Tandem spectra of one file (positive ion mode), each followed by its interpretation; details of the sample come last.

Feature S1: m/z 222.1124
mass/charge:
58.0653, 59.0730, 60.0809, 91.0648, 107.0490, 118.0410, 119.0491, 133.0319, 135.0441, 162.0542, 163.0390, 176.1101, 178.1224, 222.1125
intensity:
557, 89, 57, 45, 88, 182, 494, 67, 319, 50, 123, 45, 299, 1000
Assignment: The ion is C12H16NO3+. Estimated probability 1.00. RT = 1.4 min.
Peaks:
  222.1125 precursor
  178.1224 C11H16NO+ (CO2 lost)
  163.0390 C9H7O3+ (C3H9N lost)
  162.0542 C9H8NO2+ (C3H8O lost)
  135.0441 C8H7O2+ (C4H9NO lost)
  119.0491 C8H7O+
  118.0410 C8H6O+•
  107.0490 C7H7O+
  60.0809 C3H10N+
  58.0653 C3H8N+

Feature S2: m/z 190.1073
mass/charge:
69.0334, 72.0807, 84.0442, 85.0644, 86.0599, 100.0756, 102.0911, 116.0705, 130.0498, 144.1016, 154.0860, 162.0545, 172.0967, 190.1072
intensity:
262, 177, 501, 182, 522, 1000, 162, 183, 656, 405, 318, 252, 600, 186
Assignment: The ion is C8H16NO4+. Estimated probability 1.00. RT = 1.4 min.
Peaks:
  190.1072 precursor
  172.0967 C8H14NO3+ (H2O lost)
  154.0860 C8H12NO2+ (2 H2O lost)
  144.1016 C7H14NO2+ (CH2O2 lost)
  130.0498 C5H8NO3+ (C3H8O lost)
  116.0705 C5H10NO2+ (C3H6O2 lost)
  102.0911 C5H12NO+ (C3H4O3 lost)
  100.0756 C5H10NO+ (C3H6O3 lost)
  86.0599 C4H8NO+
  85.0644 C5H9O+
  84.0442 C4H6NO+
  72.0807 C4H10N+
  69.0334 C4H5O+

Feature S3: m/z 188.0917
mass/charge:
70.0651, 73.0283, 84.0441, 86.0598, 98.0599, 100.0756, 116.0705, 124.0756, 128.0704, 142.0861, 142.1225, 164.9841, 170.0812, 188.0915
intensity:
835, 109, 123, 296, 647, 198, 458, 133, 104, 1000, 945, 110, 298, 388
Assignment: The ion is C8H14NO4+. Class: Carboxylic acids and derivatives. Estimated probability 1.00. RT = 1.4 min.
Peaks:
  188.0915 precursor
  170.0812 C8H12NO3+ (H2O lost)
  142.0861 C7H12NO2+ (CH2O2 lost)
  128.0704 C6H10NO2+ (C2H4O2 lost)
  124.0756 C7H10NO+ (CH2O2 + H2O lost)
  116.0705 C5H10NO2+ (C3H4O2 lost)
  100.0756 C5H10NO+ (C3H4O3 lost)
  98.0599 C5H8NO+ (C3H6O3 lost)
  86.0598 C4H8NO+
  84.0441 C4H6NO+
  73.0283 C3H5O2+
  70.0651 C4H8N+

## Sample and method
Sample origin: Mus musculus
Acquired on: Q Exactive
Extract: 70% methanol
Material: feces
Genotype: wild type
Data set: BAAT knockout mouse metabolome
Tags: Mouse, bile acid, BAAT
Accession: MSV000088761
